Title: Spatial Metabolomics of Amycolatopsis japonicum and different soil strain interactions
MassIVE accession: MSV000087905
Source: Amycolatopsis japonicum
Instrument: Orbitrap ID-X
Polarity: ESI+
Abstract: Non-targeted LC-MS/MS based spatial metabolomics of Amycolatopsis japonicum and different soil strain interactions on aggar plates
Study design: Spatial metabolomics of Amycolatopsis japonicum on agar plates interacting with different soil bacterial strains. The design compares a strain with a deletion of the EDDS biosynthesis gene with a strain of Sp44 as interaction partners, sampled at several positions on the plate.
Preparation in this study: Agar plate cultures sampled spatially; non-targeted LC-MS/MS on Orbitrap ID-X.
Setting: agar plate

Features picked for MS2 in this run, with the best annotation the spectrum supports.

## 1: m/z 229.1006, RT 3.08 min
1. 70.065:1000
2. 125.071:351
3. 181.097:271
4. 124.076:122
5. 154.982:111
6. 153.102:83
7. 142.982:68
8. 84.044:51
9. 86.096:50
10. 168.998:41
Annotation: Likely formula C10H16N2O2S ([M+H]+, ion C10H17N2O2S+).
Fragment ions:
  70.065: C4H8N+
  84.044: C4H6NO+
  86.096: C5H12N+
  124.076: C7H10NO+
  125.071: C6H9N2O+
  153.102: C8H13N2O+ loss of C2H4OS
  181.097: C9H13N2O2+ loss of CH4S
Ranked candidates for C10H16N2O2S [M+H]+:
  31% cyclo(methionylpropyl), CSCCC1NC(=O)C2CCCN2C1=O
  69% other

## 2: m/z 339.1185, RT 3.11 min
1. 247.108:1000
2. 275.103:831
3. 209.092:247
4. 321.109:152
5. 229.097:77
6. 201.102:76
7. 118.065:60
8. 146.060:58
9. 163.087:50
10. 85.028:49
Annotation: Likely formula C15H18N2O7 ([M+H]+, ion C15H19N2O7+).
Fragment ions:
  85.028: C4H5O2+
  118.065: C8H8N+
  146.060: C9H8NO+
  163.087: C9H11N2O+
  201.102: C12H13N2O+
  209.092: C10H13N2O3+
  229.097: C13H13N2O2+
  247.108: C13H15N2O3+ loss of C2H4O4
  275.103: C14H15N2O4+ loss of CH2O2 + H2O

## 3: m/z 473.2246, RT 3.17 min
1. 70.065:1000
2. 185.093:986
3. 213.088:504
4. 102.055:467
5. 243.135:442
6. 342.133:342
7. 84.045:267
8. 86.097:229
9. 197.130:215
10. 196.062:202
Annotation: Likely formula C20H32N4O9 ([M+H]+, ion C20H33N4O9+).
Fragment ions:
  70.065: C4H8N+
  84.045: C4H6NO+
  86.097: C5H12N+
  102.055: C4H8NO2+
  243.135: C14H17N3O+•
  342.133: C19H20NO5+

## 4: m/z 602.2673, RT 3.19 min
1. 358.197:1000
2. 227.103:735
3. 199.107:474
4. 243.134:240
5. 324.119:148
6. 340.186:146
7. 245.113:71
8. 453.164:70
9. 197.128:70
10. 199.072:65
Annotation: Likely formula C25H39N5O12 ([M+H]+, ion C25H40N5O12+).
Fragment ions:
  197.128: C10H17N2O2+
  199.072: C8H11N2O4+
  199.107: C9H15N2O3+
  227.103: C10H15N2O4+
  243.134: C11H19N2O4+
  245.113: C10H17N2O5+
  324.119: C14H18N3O6+
  340.186: C16H26N3O5+
  358.197: C16H28N3O6+
  453.164: C24H25N2O7+

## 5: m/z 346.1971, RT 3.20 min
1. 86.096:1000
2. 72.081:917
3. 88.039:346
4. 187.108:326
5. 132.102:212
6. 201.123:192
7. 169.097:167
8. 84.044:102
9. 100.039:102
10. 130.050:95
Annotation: Likely formula C15H27N3O6 ([M+H]+, ion C15H28N3O6+). Class: Polypeptides.
Fragment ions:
  72.081: C4H10N+
  84.044: C4H6NO+
  86.096: C5H12N+
  88.039: C3H6NO2+
  100.039: C4H6NO2+
  130.050: C5H8NO3+
  132.102: C6H14NO2+
  169.097: C8H13N2O2+
  187.108: C8H15N2O3+
  201.123: C9H17N2O3+
Ranked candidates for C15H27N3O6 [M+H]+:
  9% Val-Asp-Ile, CCC(C)C(NC(=O)C(CC(=O)O)NC(=O)C(N)C(C)C)C(=O)O
  7% Val-Asp-Leu, CC(C)CC(NC(=O)C(CC(=O)O)NC(=O)C(N)C(C)C)C(=O)O
  84% other

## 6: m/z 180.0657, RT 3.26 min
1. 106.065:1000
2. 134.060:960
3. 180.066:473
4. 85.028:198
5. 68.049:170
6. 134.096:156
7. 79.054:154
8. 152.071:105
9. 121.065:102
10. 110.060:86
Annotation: Composition C9H10NO3+; not identified further.
Fragment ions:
  68.049: C4H6N+
  79.054: C6H7+
  85.028: C4H5O2+ loss of C5H5NO
  106.065: C7H8N+ loss of C2H2O3
  110.060: C6H8NO+ loss of C3H2O2
  121.065: C8H9O+ loss of CHNO2
  134.060: C8H8NO+ loss of CH2O2
  152.071: C8H10NO2+ loss of CO
  180.066: C9H10NO3+ precursor
Ranked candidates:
  21% 2-pyrrol-1-ylpentanedioic acid, O=C(O)CCC(C(=O)O)n1cccc1 as [M+H-H2O]+
  3% 8-oxo-6,7-dihydro-5H-indolizine-5-carboxylic acid, O=C1CCC(C(=O)O)n2cccc21 as [M+H]+
  76% other

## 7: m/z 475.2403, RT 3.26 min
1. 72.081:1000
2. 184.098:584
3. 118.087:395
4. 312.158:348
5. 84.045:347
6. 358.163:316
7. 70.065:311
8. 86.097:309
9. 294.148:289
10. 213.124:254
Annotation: Likely formula C20H34N4O9 ([M+H]+, ion C20H35N4O9+).
Fragment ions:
  70.065: C4H8N+
  72.081: C4H10N+
  84.045: C4H6NO+
  86.097: C5H12N+
  118.087: C5H12NO2+
  184.098: C12H12N2+•
  294.148: C19H20NO2+
  312.158: C19H22NO3+
  358.163: C18H22N4O4+•
Ranked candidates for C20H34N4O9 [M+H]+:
  15% CC(C)C(NC(=O)CCC(N)C(=O)NC(CCC(=O)NC(C(=O)O)C(C)C)C(=O)O)C(=O)O (in silico)
  85% other

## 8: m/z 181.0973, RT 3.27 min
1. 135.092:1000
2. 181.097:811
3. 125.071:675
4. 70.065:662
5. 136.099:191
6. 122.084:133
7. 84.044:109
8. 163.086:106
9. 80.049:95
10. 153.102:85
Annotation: Composition C9H13N2O2+; not identified further.
Fragment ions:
  70.065: C4H8N+
  80.049: C5H6N+
  84.044: C4H6NO+ loss of C5H7NO
  122.084: C7H10N2+•
  125.071: C6H9N2O+ loss of C3H4O
  135.092: C8H11N2+ loss of CH2O2
  136.099: C8H12N2+•
  153.102: C8H13N2O+ loss of CO
  163.086: C9H11N2O+ loss of H2O
  181.097: C9H13N2O2+ precursor

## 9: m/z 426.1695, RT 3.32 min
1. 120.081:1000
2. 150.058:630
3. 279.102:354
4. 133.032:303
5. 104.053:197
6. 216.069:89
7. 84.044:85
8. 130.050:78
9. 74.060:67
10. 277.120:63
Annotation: Likely formula C19H27N3O6S ([M+H]+, ion C19H28N3O6S+). Class: Carboxylic acids and derivatives.
Fragment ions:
  74.060: C3H8NO+
  84.044: C4H6NO+
  104.053: C4H10NS+
  120.081: C8H10N+
  130.050: C5H8NO3+
  133.032: C5H9O2S+
  150.058: C5H12NO2S+
  216.069: C9H14NO3S+
  279.102: C18H15O3+
Ranked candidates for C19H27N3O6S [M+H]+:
  22% CSCCC(NC(=O)CCC(NC(=O)C(N)Cc1ccccc1)C(=O)O)C(=O)O (in silico)
  4% Phe-Glu-Met, CSCCC(NC(=O)C(CCC(=O)O)NC(=O)C(N)Cc1ccccc1)C(=O)O
  74% other

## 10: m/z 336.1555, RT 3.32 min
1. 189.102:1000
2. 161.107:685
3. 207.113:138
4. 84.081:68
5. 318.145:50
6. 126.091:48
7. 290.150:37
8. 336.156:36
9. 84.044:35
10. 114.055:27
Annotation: Composition C16H22N3O5+; not identified further.
Fragment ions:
  84.081: C5H10N+
  126.091: C7H12NO+
  161.107: C10H13N2+
  189.102: C11H13N2O+
  207.113: C11H15N2O2+
  318.145: C16H20N3O4+ loss of H2O
  336.156: C16H22N3O5+ precursor

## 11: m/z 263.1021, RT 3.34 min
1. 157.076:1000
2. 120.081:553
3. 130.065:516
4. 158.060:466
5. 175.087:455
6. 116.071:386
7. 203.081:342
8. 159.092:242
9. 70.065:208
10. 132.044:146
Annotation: Likely formula C13H14N2O4 ([M+H]+, ion C13H15N2O4+). Class: Indoles and derivatives.
Fragment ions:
  70.065: C4H8N+
  116.071: C5H10NO2+
  120.081: C8H10N+
  130.065: C9H8N+
  132.044: C8H6NO+
  157.076: C10H9N2+
  158.060: C10H8NO+
  159.092: C10H11N2+
  175.087: C10H11N2O+ loss of C3H4O3
  203.081: C11H11N2O2+ loss of C2H4O2
Ranked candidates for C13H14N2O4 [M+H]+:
  33% CC(=O)N1C(C(=O)O)CC2(O)c3ccccc3NC12
  3% 2-acetamido-3-(2-oxo-1,3-dihydroindol-3-yl)propanoic acid, CC(=O)NC(CC1C(=O)Nc2ccccc21)C(=O)O
  3% CC(=O)N1c2ccccc2C2(O)CC(C(=O)O)NC12 (in silico)
  61% other

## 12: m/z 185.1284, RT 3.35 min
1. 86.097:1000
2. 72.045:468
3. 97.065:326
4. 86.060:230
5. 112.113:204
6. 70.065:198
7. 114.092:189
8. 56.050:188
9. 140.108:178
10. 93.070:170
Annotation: Composition C9H17N2O2+; not identified further.
Fragment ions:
  56.050: C3H6N+
  70.065: C4H8N+
  72.045: C3H6NO+
  86.060: C4H8NO+ loss of C5H9NO
  86.097: C5H12N+ loss of C4H5NO2
  93.070: C7H9+ loss of C2H8N2O2
  97.065: C6H9O+ loss of C3H8N2O
  112.113: C7H14N+ loss of C2H3NO2
  114.092: C6H12NO+ loss of C3H5NO
Ranked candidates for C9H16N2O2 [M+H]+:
  16% 3-methyl-6-(2-methylpropyl)piperazine-2,5-dione, CC(C)CC1NC(=O)C(C)NC1=O
  84% other

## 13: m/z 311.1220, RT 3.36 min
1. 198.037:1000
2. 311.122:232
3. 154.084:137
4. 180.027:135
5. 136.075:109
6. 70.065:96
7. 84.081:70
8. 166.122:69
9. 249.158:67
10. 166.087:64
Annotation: Likely formula C12H20N2O6 ([M+Na]+, ion C12H20N2NaO6+). Another ion of the same compound would help confirm this.
Fragment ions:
  70.065: C4H8N+
  84.081: C5H10N+
  136.075: C8H10NO+
  154.084: C6H13NNaO2+
  166.087: C9H12NO2+
  166.122: C10H16NO+
  180.027: C6H7NNaO4+
  198.037: C6H9NNaO5+
  311.122: C12H20N2NaO6+ precursor

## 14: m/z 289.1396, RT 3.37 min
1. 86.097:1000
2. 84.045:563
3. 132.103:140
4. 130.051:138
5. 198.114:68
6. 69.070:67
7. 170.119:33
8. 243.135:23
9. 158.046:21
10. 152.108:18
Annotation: Likely formula C12H20N2O6 ([M+H]+, ion C12H21N2O6+).
Fragment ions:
  69.070: C5H9+
  84.045: C4H6NO+
  86.097: C5H12N+
  130.051: C5H8NO3+
  132.103: C6H14NO2+

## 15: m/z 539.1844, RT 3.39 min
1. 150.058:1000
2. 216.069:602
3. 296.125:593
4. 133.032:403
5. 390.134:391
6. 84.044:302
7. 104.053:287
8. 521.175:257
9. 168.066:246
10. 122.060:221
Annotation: Likely formula C20H34N4O9S2 ([M+H]+, ion C20H35N4O9S2+).
Fragment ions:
  84.044: C4H6NO+
  104.053: C4H10NS+
  122.060: C7H8NO+
  133.032: C5H9O2S+
  150.058: C5H12NO2S+
  168.066: C8H10NO3+
  216.069: C9H14NO3S+
  296.125: C14H22N3S2+
Ranked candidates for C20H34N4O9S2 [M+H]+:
  20% CSCCC(NC(=O)CCC(N)C(=O)NC(CCC(=O)NC(CCSC)C(=O)O)C(=O)O)C(=O)O (in silico)
  80% other

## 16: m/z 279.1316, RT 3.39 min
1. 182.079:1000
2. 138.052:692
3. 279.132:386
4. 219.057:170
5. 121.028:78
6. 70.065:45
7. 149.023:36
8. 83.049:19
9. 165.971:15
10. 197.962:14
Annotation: Likely formula C12H20N2O4 ([M+Na]+, ion C12H20N2NaO4+). Class: Carboxylic acids and derivatives.
Fragment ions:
  70.065: C4H8N+
  121.028: C7H5O2+
  138.052: C5H9NNaO2+
  182.079: C7H13NNaO3+ loss of C5H7NO
  279.132: C12H20N2NaO4+ precursor
Ranked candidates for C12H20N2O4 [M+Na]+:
  26% CC(=O)NC(C(=O)N1CCCC1C(=O)O)C(C)C
  74% other

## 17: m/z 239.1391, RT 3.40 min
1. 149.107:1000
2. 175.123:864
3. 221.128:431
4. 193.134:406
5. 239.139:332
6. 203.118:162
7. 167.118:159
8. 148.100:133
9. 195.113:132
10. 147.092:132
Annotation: Likely formula C12H18N2O3 ([M+H]+, ion C12H19N2O3+).
Fragment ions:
  147.092: C9H11N2+ loss of C3H8O3
  148.100: C9H12N2+•
  149.107: C9H13N2+ loss of C3H6O3
  167.118: C9H15N2O+ loss of C3H4O2
  175.123: C11H15N2+ loss of CH2O2 + H2O
  193.134: C11H17N2O+ loss of CH2O2
  195.113: C10H15N2O2+ loss of C2H4O
  203.118: C12H15N2O+ loss of 2 H2O
  221.128: C12H17N2O2+ loss of H2O
  239.139: C12H19N2O3+ precursor

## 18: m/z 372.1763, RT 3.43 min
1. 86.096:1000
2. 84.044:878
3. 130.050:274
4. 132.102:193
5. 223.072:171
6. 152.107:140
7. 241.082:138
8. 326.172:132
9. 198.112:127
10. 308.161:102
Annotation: Composition C16H26N3O7+; not identified further.
Fragment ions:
  84.044: C4H6NO+
  86.096: C5H12N+
  130.050: C5H8NO3+
  132.102: C6H14NO2+
  152.107: C9H14NO+
  198.112: C10H16NO3+
  223.072: C10H11N2O4+
  241.082: C10H13N2O5+

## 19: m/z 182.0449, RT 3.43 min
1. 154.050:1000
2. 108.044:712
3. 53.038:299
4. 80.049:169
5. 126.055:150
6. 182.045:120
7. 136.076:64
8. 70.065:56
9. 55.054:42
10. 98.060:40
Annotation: Composition C8H8NO4+; not identified further.
Fragment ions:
  53.038: C4H5+
  80.049: C5H6N+
  108.044: C6H6NO+ loss of C2H2O3
  126.055: C6H8NO2+ loss of C2O2
  154.050: C7H8NO3+ loss of CO
  182.045: C8H8NO4+ precursor

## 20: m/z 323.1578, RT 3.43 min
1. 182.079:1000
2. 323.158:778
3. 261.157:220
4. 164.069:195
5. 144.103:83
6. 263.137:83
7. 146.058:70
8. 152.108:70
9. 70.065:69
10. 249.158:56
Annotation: Not annotated.

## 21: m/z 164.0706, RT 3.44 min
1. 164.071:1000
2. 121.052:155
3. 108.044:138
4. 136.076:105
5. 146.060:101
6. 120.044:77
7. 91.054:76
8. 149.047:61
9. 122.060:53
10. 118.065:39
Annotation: Composition C9H10NO2+; not identified further.
Fragment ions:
  91.054: C7H7+ loss of C2H3NO2
  108.044: C6H6NO+ loss of C3H4O
  118.065: C8H8N+ loss of CH2O2
  120.044: C7H6NO+ loss of C2H4O
  121.052: C7H7NO+•
  122.060: C7H8NO+ loss of C2H2O
  136.076: C8H10NO+ loss of CO
  146.060: C9H8NO+ loss of H2O
  149.047: C8H7NO2+•
  164.071: C9H10NO2+ precursor

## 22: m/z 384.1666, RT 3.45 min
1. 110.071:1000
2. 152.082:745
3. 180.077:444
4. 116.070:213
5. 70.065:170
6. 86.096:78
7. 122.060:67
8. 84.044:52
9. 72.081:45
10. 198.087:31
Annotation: Likely formula C19H21N5O4 ([M+H]+, ion C19H22N5O4+). Class: Carboxylic acids and derivatives.
Fragment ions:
  70.065: C4H8N+
  72.081: C4H10N+
  84.044: C4H6NO+
  86.096: C5H12N+
  110.071: C5H8N3+
  116.070: C5H10NO2+
  122.060: C7H8NO+
  152.082: C7H10N3O+
  180.077: C8H10N3O2+
Ranked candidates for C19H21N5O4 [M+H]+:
  21% CC(=O)NC(Cc1cnc[nH]1)C(=O)NC(Cc1c[nH]c2ccccc12)C(=O)O (in silico)
  79% other

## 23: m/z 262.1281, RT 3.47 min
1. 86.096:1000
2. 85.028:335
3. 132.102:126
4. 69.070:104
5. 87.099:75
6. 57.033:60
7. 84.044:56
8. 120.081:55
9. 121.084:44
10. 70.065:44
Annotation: Likely formula C11H19NO6 ([M+H]+, ion C11H20NO6+).
Fragment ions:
  57.033: C3H5O+
  69.070: C5H9+
  70.065: C4H8N+
  84.044: C4H6NO+
  85.028: C4H5O2+
  86.096: C5H12N+
  120.081: C8H10N+
  132.102: C6H14NO2+
Ranked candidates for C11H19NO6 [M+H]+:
  15% CC(C)CC(NC(=O)CCC(O)C(=O)O)C(=O)O (in silico)
  85% other

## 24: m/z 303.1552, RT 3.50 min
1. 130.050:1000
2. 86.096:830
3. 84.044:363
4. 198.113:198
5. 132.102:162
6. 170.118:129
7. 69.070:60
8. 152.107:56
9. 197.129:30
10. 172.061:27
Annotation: Likely formula C13H22N2O6 ([M+H]+, ion C13H23N2O6+).
Fragment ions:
  69.070: C5H9+
  84.044: C4H6NO+
  86.096: C5H12N+
  130.050: C5H8NO3+
  132.102: C6H14NO2+
  152.107: C9H14NO+
  170.118: C9H16NO2+
  198.113: C10H16NO3+
Ranked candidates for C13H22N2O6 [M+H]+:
  19% CC(=O)NC(CCC(=O)NC(CC(C)C)C(=O)O)C(=O)O (in silico)
  81% other

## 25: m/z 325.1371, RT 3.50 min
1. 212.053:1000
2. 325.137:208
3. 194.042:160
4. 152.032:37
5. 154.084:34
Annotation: Likely formula C13H22N2O6 ([M+Na]+, ion C13H22N2NaO6+).
Fragment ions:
  194.042: C7H9NNaO4+
  212.053: C7H11NNaO5+
  325.137: C13H22N2NaO6+ precursor

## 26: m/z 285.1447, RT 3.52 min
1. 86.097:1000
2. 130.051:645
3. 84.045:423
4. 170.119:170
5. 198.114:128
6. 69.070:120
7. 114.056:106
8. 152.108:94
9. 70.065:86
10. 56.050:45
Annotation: Composition C13H21N2O5+; not identified further.
Fragment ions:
  56.050: C3H6N+
  69.070: C5H9+
  70.065: C4H8N+
  84.045: C4H6NO+
  86.097: C5H12N+
  114.056: C5H8NO2+
  130.051: C5H8NO3+
Ranked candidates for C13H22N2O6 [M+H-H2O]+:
  16% CC(=O)NC(CCC(=O)NC(CC(C)C)C(=O)O)C(=O)O (in silico)
  84% other

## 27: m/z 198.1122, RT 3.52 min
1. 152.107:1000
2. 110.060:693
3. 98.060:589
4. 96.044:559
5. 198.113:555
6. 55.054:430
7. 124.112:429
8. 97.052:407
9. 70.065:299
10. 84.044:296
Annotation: Composition C10H16NO3+; not identified further.
Fragment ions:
  55.054: C4H7+
  70.065: C4H8N+
  84.044: C4H6NO+
  96.044: C5H6NO+
  98.060: C5H8NO+
  110.060: C6H8NO+ loss of C4H8O2
  124.112: C8H14N+ loss of C2H2O3
  152.107: C9H14NO+ loss of CH2O2
  198.113: C10H16NO3+ precursor

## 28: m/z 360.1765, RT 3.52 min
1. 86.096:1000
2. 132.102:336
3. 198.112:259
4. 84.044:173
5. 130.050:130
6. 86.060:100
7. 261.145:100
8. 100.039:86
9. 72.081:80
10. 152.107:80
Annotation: Likely formula C15H25N3O7 ([M+H]+, ion C15H26N3O7+).
Fragment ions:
  72.081: C4H10N+
  84.044: C4H6NO+
  86.060: C4H8NO+
  86.096: C5H12N+
  100.039: C4H6NO2+
  130.050: C5H8NO3+
  132.102: C6H14NO2+
  152.107: C9H14NO+
  198.112: C10H16NO3+
  261.145: C11H21N2O5+ loss of C4H5NO2
Ranked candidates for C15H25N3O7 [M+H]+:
  12% CC(=O)NCC(=O)NC(CCC(=O)NC(CC(C)C)C(=O)O)C(=O)O (in silico)
  88% other

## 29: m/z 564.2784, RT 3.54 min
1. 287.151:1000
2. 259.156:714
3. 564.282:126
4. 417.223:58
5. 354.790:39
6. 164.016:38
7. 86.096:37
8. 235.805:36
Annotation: Not annotated.

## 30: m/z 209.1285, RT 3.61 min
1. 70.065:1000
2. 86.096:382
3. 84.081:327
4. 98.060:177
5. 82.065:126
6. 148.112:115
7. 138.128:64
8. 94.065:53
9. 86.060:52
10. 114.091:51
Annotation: Composition C11H17N2O2+; not identified further.
Fragment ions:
  70.065: C4H8N+
  82.065: C5H8N+
  84.081: C5H10N+
  86.060: C4H8NO+
  86.096: C5H12N+
  94.065: C6H8N+
  98.060: C5H8NO+
  114.091: C6H12NO+ loss of C5H5NO
  138.128: C9H16N+ loss of C2HNO2
  148.112: C10H14N+ loss of CH3NO2

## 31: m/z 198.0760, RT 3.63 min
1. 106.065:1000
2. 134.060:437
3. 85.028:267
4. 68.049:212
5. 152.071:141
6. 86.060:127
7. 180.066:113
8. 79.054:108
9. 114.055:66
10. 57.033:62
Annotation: Likely formula C9H11NO4 ([M+H]+, ion C9H12NO4+).
Fragment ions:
  57.033: C3H5O+
  68.049: C4H6N+
  79.054: C6H7+
  85.028: C4H5O2+
  86.060: C4H8NO+
  106.065: C7H8N+ loss of C2H4O4
  114.055: C5H8NO2+ loss of C4H4O2
  134.060: C8H8NO+ loss of CH2O2 + H2O
  152.071: C8H10NO2+ loss of CH2O2
  180.066: C9H10NO3+ loss of H2O
Ranked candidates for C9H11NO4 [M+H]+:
  18% 2-pyrrol-1-ylpentanedioic acid, O=C(O)CCC(C(=O)O)n1cccc1
  82% other

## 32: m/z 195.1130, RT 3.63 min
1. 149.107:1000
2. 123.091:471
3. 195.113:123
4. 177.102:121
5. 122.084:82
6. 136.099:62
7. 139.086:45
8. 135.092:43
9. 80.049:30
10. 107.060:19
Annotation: Likely formula C10H14N2O2 ([M+H]+, ion C10H15N2O2+).
Fragment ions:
  123.091: C7H11N2+ loss of C3H4O2
  135.092: C8H11N2+ loss of C2H4O2
  139.086: C7H11N2O+ loss of C3H4O
  149.107: C9H13N2+ loss of CH2O2
  177.102: C10H13N2O+ loss of H2O
  195.113: C10H15N2O2+ precursor
Ranked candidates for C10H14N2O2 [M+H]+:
  10% 4-(5,6-dimethylpyrazin-2-yl)butanoic acid, Cc1ncc(CCCC(=O)O)nc1C
  7% Cc1cnc(C)c(CCCC(=O)O)n1 (in silico)
  4% Cc1cnc(CCCC(=O)O)c(C)n1 (in silico)
  79% other

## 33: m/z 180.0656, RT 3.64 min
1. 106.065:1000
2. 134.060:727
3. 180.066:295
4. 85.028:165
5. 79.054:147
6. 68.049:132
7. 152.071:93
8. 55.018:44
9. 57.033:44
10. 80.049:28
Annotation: Composition C9H10NO3+; not identified further.
Fragment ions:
  55.018: C3H3O+
  57.033: C3H5O+
  68.049: C4H6N+
  79.054: C6H7+
  85.028: C4H5O2+ loss of C5H5NO
  106.065: C7H8N+ loss of C2H2O3
  134.060: C8H8NO+ loss of CH2O2
  152.071: C8H10NO2+ loss of CO
  180.066: C9H10NO3+ precursor
Ranked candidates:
  21% 2-pyrrol-1-ylpentanedioic acid, O=C(O)CCC(C(=O)O)n1cccc1 as [M+H-H2O]+
  3% 8-oxo-6,7-dihydro-5H-indolizine-5-carboxylic acid, O=C1CCC(C(=O)O)n2cccc21 as [M+H]+
  76% other

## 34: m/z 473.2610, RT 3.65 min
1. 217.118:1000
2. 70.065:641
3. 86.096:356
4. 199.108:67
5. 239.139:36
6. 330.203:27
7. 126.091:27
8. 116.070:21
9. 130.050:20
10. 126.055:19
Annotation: Composition C21H37N4O8+; not identified further.
Fragment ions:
  70.065: C4H8N+
  86.096: C5H12N+
  199.108: C9H15N2O3+
  217.118: C9H17N2O4+

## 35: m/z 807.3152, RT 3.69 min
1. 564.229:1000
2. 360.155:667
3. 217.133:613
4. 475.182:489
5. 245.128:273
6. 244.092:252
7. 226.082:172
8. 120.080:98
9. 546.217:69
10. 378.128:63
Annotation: Not annotated.

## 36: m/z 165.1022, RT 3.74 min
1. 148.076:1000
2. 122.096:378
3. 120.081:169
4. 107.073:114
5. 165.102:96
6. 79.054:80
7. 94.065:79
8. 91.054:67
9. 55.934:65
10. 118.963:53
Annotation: Composition C9H13N2O+; not identified further.
Fragment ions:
  79.054: C6H7+ loss of C3H6N2O
  91.054: C7H7+ loss of C2H6N2O
  94.065: C6H8N+ loss of C3H5NO
  107.073: C7H9N+•
  120.081: C8H10N+ loss of CH3NO
  122.096: C8H12N+ loss of HNCO
  148.076: C9H10NO+ loss of NH3
  165.102: C9H13N2O+ precursor

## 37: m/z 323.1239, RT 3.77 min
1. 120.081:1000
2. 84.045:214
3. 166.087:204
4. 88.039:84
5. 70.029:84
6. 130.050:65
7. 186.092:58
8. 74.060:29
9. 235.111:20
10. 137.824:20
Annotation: Likely formula C15H18N2O6 ([M+H]+, ion C15H19N2O6+).
Fragment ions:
  70.029: C3H4NO+
  84.045: C4H6NO+
  88.039: C3H6NO2+
  120.081: C8H10N+
  130.050: C5H8NO3+
Ranked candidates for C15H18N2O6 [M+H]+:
  18% O=CNC(CCC(=O)NC(Cc1ccccc1)C(=O)O)C(=O)O (in silico)
  82% other

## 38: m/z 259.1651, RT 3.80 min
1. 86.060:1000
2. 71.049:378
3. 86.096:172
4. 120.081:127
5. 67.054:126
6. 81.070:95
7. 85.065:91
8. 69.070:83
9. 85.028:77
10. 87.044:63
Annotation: Likely formula C12H22N2O4 ([M+H]+, ion C12H23N2O4+).
Fragment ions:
  67.054: C5H7+
  69.070: C5H9+
  71.049: C4H7O+
  81.070: C6H9+
  85.028: C4H5O2+
  85.065: C5H9O+
  86.060: C4H8NO+
  86.096: C5H12N+
  87.044: C4H7O2+
  120.081: C8H10N+
